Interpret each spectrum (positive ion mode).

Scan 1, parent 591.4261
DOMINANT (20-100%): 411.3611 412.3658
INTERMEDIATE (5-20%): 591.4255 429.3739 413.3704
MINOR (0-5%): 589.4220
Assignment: C35H59O7+; most likely C35H58O7 as [M+H]+. No structure assigned. Estimated probability 0.95. Observed at 7.0 min.
Peak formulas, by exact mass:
m/z 429.3739 C29H49O2+
m/z 411.3611 C29H47O+
Chance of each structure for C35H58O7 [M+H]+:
CCC(CCC(C)C1CCC2C3C(=O)C=C4CC(OC5OC(CO)C(O)C(O)C5O)CCC4(C)C3CCC12C)C(C)C 0.47
other 0.53

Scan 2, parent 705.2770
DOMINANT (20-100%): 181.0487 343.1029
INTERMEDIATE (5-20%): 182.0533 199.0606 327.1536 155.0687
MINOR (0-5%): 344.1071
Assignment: The ion is C35H45O15+. Estimated probability 1.00. Observed at 3.3 min.
Peak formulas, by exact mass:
m/z 343.1029 C15H19O9+
m/z 199.0606 C9H11O5+
m/z 181.0487 C9H9O4+

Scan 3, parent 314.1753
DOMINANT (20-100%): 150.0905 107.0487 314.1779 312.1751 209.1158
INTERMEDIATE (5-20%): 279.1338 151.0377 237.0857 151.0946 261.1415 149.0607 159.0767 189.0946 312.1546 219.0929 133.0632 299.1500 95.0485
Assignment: The ion is C19H24NO3+. Estimated probability 0.94. Observed at 2.7 min.
Peak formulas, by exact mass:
m/z 314.1779 precursor
m/z 151.0377 C8H7O3+
m/z 150.0905 C9H12NO+
m/z 107.0487 C7H7O+
m/z 95.0485 C6H7O+

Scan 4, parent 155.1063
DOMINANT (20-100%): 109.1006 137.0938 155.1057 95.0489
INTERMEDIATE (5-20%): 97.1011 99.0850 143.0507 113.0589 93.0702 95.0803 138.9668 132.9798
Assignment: C9H15O2+; most likely C9H14O2 as [M+H]+. No structure assigned. Estimated probability 0.94. Observed at 4.1 min.
Peak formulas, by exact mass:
m/z 155.1057 precursor
m/z 113.0589 C6H9O2+
m/z 109.1006 C8H13+
m/z 97.1011 C7H13+
m/z 95.0489 C6H7O+
m/z 93.0702 C7H9+
Chance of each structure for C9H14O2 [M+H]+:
2-nonen-4-olide, CCCCCC1C=CC(=O)O1 0.43
2-butan-2-yl-2,3-dihydropyran-6-one, CCC(C)C1CC=CC(=O)O1 0.05
2-butyl-3-methyl-2H-furan-5-one, CCCCC1OC(=O)C=C1C 0.03
other 0.49

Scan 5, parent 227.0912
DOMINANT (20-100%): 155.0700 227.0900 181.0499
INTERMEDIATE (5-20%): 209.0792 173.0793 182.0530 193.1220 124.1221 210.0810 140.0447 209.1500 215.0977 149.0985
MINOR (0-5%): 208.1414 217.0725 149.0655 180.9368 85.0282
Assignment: C11H15O5+; most likely C11H14O5 as [M+H]+. No structure assigned. Estimated probability 0.95. Observed at 2.1 min.
Peak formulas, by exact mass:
m/z 227.0900 precursor
m/z 181.0499 C9H9O4+
m/z 155.0700 C8H11O3+
m/z 85.0282 C4H5O2+
Chance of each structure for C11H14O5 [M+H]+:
COc1cc(C(=O)CCO)cc(OC)c1O 0.33
3-hydroxy-1-(2-hydroxy-4,5-dimethoxyphenyl)propan-1-one, COc1cc(O)c(C(=O)CCO)cc1OC 0.15
3-hydroxy-1-(3-hydroxy-4,5-dimethoxyphenyl)propan-1-one, COc1cc(C(=O)CCO)cc(O)c1OC 0.06
3-hydroxy-1-(2-hydroxy-4,6-dimethoxyphenyl)propan-1-one, COc1cc(O)c(C(=O)CCO)c(OC)c1 0.03
other 0.43

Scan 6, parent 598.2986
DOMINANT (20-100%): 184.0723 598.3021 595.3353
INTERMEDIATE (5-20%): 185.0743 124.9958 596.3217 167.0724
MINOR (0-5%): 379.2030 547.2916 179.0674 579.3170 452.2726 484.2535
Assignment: Unassigned. Observed at 3.5 min.

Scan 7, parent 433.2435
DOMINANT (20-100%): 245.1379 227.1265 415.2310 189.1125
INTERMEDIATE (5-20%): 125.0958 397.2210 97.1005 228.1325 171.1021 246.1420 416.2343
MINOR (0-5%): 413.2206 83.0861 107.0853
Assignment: Ion formula probably C21H37O9+. Observed at 4.1 min.
Peak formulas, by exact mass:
m/z 415.2310 C21H35O8+
m/z 397.2210 C21H33O7+
m/z 245.1379 C12H21O5+
m/z 227.1265 C12H19O4+
m/z 189.1125 C9H17O4+
m/z 171.1021 C9H15O3+
m/z 125.0958 C8H13O+
m/z 107.0853 C8H11+
m/z 97.1005 C7H13+
m/z 83.0861 C6H11+

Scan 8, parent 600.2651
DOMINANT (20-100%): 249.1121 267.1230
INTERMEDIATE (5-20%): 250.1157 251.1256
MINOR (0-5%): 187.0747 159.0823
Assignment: Formula C28H38O13, ion [M+NH4]+. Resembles Lyoniresinol 9'-glucoside (COc1cc(C2c3c(cc(OC)c(O)c3OC)CC(CO)C2COC2OC(CO)C(O)C(O)C2O)cc(OC)c1O) but not peak for peak; possibly an isomer. Alternative with the same formula: COc1cc(C2c3c(cc(OC)c(O)c3OC)CC(COC3OC(CO)C(O)C(O)C3O)C2CO)cc(OC)c1O. Observed at 2.5 min.
Peak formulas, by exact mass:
m/z 267.1230 C14H19O5+
m/z 249.1121 C14H17O4+
m/z 187.0747 C12H11O2+

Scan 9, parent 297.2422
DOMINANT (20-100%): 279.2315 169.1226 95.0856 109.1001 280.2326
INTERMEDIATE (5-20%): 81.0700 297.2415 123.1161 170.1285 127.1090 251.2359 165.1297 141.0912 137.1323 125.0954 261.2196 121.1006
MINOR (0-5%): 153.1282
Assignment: The ion is C18H33O3+. Estimated probability 1.00. Observed at 6.1 min.
Peak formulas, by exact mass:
m/z 297.2415 precursor
m/z 279.2315 C18H31O2+
m/z 251.2359 C17H31O+
m/z 169.1226 C10H17O2+
m/z 141.0912 C8H13O2+
m/z 137.1323 C10H17+
m/z 125.0954 C8H13O+
m/z 123.1161 C9H15+
m/z 121.1006 C9H13+
m/z 109.1001 C8H13+
m/z 95.0856 C7H11+
m/z 81.0700 C6H9+

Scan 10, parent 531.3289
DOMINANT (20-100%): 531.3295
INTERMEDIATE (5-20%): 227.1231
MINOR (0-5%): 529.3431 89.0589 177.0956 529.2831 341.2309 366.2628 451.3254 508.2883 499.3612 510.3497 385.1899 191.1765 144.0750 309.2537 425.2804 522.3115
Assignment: Not annotated. Observed at 6.3 min.

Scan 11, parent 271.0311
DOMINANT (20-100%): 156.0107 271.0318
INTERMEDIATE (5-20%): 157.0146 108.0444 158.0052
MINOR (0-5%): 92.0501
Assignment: [M+H]+, C9H10N4O2S2, c1(N)ccc(S(=O)(=O)Nc2nnc(C)s2)cc1, sulfamethizole [level 2]. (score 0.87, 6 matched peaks). Observed at 2.1 min.
Peak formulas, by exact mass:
m/z 271.0318 precursor
m/z 156.0107 C6H6NO2S+ from *S(=O)(=O)c1ccc(N)cc1
m/z 108.0444 C6H6NO+
m/z 92.0501 C6H6N+ from *c1ccc(N)cc1

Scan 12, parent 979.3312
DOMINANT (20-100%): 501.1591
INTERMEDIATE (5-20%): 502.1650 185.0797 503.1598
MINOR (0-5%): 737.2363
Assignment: The ion is C40H60NaO26+. Estimated probability 0.97. Observed at 1.9 min.
Peak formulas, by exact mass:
m/z 737.2363 C27H45O23+
m/z 185.0797 C9H13O4+

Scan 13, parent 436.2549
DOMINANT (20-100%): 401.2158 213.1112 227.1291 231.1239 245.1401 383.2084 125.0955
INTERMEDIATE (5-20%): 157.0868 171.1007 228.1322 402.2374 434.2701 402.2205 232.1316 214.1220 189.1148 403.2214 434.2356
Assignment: The ion is C20H38NO9+. Estimated probability 0.99. Observed at 3.9 min.
Peak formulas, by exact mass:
m/z 401.2158 C20H33O8+
m/z 227.1291 C15H17NO+•
m/z 214.1220 C14H16NO+
m/z 213.1112 C11H17O4+
m/z 171.1007 C9H15O3+
m/z 125.0955 C8H13O+

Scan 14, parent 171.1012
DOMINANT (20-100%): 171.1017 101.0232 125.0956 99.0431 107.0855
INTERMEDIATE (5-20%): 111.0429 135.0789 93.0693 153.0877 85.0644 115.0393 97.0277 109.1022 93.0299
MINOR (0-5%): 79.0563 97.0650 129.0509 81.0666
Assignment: C9H15O3+; most likely C9H14O3 as [M+H]+. No structure assigned. Estimated probability 0.93. Observed at 3.9 min.
Peak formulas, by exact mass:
m/z 171.1017 precursor
m/z 125.0956 C8H13O+
m/z 115.0393 C5H7O3+
m/z 111.0429 C6H7O2+
m/z 107.0855 C8H11+
m/z 101.0232 C4H5O3+
m/z 99.0431 C5H7O2+
m/z 97.0650 C6H9O+
m/z 97.0277 C5H5O2+
m/z 93.0693 C7H9+
m/z 85.0644 C5H9O+

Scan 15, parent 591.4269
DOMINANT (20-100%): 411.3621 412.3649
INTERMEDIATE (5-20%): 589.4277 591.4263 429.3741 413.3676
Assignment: C35H59O7+; most likely C35H58O7 as [M+H]+. No structure assigned. Estimated probability 0.95. Observed at 7.1 min.
Peak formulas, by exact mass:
m/z 591.4263 precursor
m/z 411.3621 C29H47O+
Chance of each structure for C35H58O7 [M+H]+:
CCC(CCC(C)C1CCC2C3C(=O)C=C4CC(OC5OC(CO)C(O)C(O)C5O)CCC4(C)C3CCC12C)C(C)C 0.47
other 0.53

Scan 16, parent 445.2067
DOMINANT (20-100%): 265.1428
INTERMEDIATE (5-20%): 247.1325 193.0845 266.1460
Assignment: [M+H]+ of C21H32O10; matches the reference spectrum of C(=O)(O)C=C(C)C=CC1(O)C2(C)COC1(C)CC(OC1OC(CO)C(O)C(O)C1O)C2. Stereochemistry is not determined. Observed at 2.3 min.
Peak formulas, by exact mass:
m/z 265.1428 C15H21O4+
m/z 247.1325 C15H19O3+

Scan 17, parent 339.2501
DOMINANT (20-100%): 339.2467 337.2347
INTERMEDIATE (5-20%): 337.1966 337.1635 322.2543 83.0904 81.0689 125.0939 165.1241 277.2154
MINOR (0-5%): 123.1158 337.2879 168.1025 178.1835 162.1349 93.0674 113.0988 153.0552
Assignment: No annotation. Observed at 5.3 min.

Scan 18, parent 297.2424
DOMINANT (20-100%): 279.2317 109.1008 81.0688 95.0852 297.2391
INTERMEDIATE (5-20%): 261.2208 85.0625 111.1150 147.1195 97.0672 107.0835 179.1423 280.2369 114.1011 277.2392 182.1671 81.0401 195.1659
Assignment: The ion is C18H33O3+. Estimated probability 1.00. Observed at 6.1 min.
Peak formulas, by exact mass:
m/z 297.2391 precursor
m/z 279.2317 C18H31O2+
m/z 261.2208 C18H29O+
m/z 179.1423 C12H19O+
m/z 109.1008 C8H13+
m/z 95.0852 C7H11+
m/z 81.0688 C6H9+

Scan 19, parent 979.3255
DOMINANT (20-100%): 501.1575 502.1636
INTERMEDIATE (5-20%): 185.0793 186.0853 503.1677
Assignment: The ion is C40H60NaO26+. Estimated probability 0.97. Observed at 1.9 min.

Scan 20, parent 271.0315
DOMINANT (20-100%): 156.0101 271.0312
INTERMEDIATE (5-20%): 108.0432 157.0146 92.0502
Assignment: sulfamethizole, C9H10N4O2S2, [M+H]+, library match (level 2). SMILES Cc1nnc(NS(=O)(=O)c2ccc(N)cc2)s1. Observed at 2.1 min.
Peak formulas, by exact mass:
m/z 271.0312 precursor
m/z 156.0101 C4H4N4OS+•
m/z 92.0502 C6H6N+ from *c1ccc(N)cc1

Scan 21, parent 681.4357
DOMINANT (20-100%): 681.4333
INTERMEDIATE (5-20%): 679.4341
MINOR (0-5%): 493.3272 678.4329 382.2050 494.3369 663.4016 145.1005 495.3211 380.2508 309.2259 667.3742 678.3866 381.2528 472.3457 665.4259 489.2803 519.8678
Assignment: Unassigned. Observed at 6.5 min.

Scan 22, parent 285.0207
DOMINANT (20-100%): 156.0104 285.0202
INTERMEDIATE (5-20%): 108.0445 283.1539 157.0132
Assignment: [M+H]+, C10H9ClN4O2S, Nc1ccc(S(=O)(=O)Nc2ccc(Cl)nn2)cc1, Sulfachloropyridazine [level 2] Alternative with the same formula: Sulfaclozine (Nc1ccc(S(=O)(=O)Nc2cncc(Cl)n2)cc1). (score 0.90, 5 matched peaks). Observed at 2.4 min.
Peak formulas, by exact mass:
m/z 285.0202 precursor
m/z 156.0104 C6H6NO2S+
m/z 108.0445 C6H6NO+

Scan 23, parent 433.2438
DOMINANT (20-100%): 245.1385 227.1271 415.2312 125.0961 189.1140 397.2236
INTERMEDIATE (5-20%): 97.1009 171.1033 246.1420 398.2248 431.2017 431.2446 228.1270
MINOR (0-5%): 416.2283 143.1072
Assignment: Ion formula probably C21H37O9+. Observed at 4.2 min.
Peak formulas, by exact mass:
m/z 415.2312 C21H35O8+
m/z 245.1385 C12H21O5+
m/z 227.1271 C12H19O4+
m/z 143.1072 C8H15O2+
m/z 125.0961 C8H13O+
m/z 97.1009 C7H13+

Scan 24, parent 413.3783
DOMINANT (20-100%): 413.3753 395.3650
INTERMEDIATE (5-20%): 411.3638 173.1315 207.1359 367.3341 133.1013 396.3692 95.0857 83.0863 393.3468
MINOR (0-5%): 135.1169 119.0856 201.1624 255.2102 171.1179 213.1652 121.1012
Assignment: The ion is C29H49O+. Estimated probability 0.99. Observed at 6.7 min.
Peak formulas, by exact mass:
m/z 413.3753 precursor
m/z 395.3650 C29H47+
m/z 367.3341 C27H43+
m/z 255.2102 C19H27+
m/z 173.1315 C13H17+
m/z 135.1169 C10H15+
m/z 133.1013 C10H13+
m/z 121.1012 C9H13+
m/z 119.0856 C9H11+
m/z 95.0857 C7H11+
m/z 83.0863 C6H11+

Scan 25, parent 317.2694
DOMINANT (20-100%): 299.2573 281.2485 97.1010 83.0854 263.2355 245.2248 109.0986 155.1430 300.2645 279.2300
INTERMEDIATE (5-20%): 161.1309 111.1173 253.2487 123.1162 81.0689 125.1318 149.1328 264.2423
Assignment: C18H37O4+; most likely C18H36O4 as [M+H]+. No structure assigned. Estimated probability 0.95. Observed at 5.4 min.
Peak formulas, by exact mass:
m/z 299.2573 C18H35O3+
m/z 263.2355 C18H31O+
m/z 245.2248 C18H29+
m/z 155.1430 C10H19O+
m/z 149.1328 C11H17+
m/z 125.1318 C9H17+
m/z 123.1162 C9H15+
m/z 111.1173 C8H15+
m/z 97.1010 C7H13+
m/z 83.0854 C6H11+
m/z 81.0689 C6H9+
Chance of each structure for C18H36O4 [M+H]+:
9,10-Dihydroxystearic acid, CCCCCCCCC(O)C(O)CCCCCCCC(=O)O 0.08
9,18-dihydroxyoctadecanoic acid, O=C(O)CCCCCCCC(O)CCCCCCCCCO 0.03
other 0.89

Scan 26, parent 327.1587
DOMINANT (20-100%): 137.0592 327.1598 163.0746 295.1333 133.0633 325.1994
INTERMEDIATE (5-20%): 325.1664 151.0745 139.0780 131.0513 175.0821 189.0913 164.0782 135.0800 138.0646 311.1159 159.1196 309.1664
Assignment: The ion is C20H23O4+. Possibly formed in the source. Estimated probability 1.00. Observed at 2.8 min.
Peak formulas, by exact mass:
m/z 327.1598 precursor
m/z 295.1333 C19H19O3+
m/z 189.0913 C12H13O2+
m/z 163.0746 C10H11O2+
m/z 151.0745 C9H11O2+
m/z 137.0592 C8H9O2+
m/z 135.0800 C9H11O+

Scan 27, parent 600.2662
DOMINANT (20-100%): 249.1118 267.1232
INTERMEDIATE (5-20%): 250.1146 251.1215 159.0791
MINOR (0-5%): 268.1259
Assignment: Level 3: C28H38O13 | [M+NH4]+ | Lyoniresinol 9'-glucoside or isomer | C1(COC2OC(CO)C(O)C(O)C2O)C(CO)Cc2cc(OC)c(O)c(OC)c2C1c1cc(OC)c(O)c(OC)c1 Alternative with the same formula: COc1cc(C2c3cc(OC)c(OC4OC(CO)C(O)C(O)C4O)c(OC)c3CC(CO)C2CO)cc(OC)c1O. Observed at 2.6 min.
Peak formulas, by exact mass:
m/z 267.1232 C14H19O5+
m/z 249.1118 C14H17O4+

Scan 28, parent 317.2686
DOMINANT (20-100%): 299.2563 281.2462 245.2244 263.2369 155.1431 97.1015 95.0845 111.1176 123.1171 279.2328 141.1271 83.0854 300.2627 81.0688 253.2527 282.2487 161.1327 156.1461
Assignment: The ion is C18H37O4+. Estimated probability 1.00. Observed at 5.4 min.
Peak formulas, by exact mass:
m/z 299.2563 C18H35O3+
m/z 281.2462 C18H33O2+
m/z 263.2369 C18H31O+
m/z 253.2527 C17H33O+
m/z 161.1327 C12H17+
m/z 155.1431 C10H19O+
m/z 141.1271 C9H17O+
m/z 123.1171 C9H15+
m/z 111.1176 C8H15+
m/z 97.1015 C7H13+
m/z 95.0845 C7H11+
m/z 83.0854 C6H11+
m/z 81.0688 C6H9+

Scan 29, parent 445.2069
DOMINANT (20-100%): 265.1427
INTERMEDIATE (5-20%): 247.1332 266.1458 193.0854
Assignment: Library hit: CC(C=CC1(O)C2(C)COC1(C)CC(OC1OC(CO)C(O)C(O)C1O)C2)=CC(=O)O; C21H32O10; [M+H]+. A positional isomer or stereoisomer could give the same spectrum. Observed at 2.3 min.
Peak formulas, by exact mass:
m/z 265.1427 C15H21O4+
m/z 247.1332 C15H19O3+
m/z 193.0854 C11H13O3+

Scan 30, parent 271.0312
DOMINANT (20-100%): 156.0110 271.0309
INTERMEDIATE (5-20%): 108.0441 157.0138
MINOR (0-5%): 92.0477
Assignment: Best structure, with high confidence: sulfamethizole, Cc1nnc(NS(=O)(=O)c2ccc(N)cc2)s1 (C9H10N4O2S2, [M+H]+). Estimated probability 0.90. Observed at 2.1 min.
Peak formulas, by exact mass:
m/z 271.0309 precursor
m/z 156.0110 C6H6NO2S+ from *S(=O)(=O)c1ccc(N)cc1
m/z 108.0441 C6H6NO+
Chance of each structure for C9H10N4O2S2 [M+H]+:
sulfamethizole, Cc1nnc(NS(=O)(=O)c2ccc(N)cc2)s1 0.90
other 0.10

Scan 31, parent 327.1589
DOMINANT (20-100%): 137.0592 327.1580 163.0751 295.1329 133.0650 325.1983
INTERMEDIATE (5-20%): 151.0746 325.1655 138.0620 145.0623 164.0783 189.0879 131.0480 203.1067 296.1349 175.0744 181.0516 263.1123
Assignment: The ion is C20H23O4+. Possibly formed in the source. Estimated probability 1.00. Observed at 2.8 min.
Peak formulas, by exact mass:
m/z 327.1580 precursor
m/z 295.1329 C19H19O3+
m/z 203.1067 C13H15O2+
m/z 175.0744 C11H11O2+
m/z 163.0751 C10H11O2+
m/z 151.0746 C9H11O2+
m/z 137.0592 C8H9O2+
m/z 133.0650 C9H9O+
m/z 131.0480 C9H7O+

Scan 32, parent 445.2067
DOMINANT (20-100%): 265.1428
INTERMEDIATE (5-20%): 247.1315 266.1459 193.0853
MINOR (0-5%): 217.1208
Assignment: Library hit: CC(C=CC1(O)C2(C)COC1(C)CC(OC1OC(CO)C(O)C(O)C1O)C2)=CC(=O)O; C21H32O10; [M+H]+. Stereochemistry is not determined. Observed at 2.4 min.
Peak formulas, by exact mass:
m/z 265.1428 C15H21O4+
m/z 247.1315 C15H19O3+
m/z 193.0853 C11H13O3+
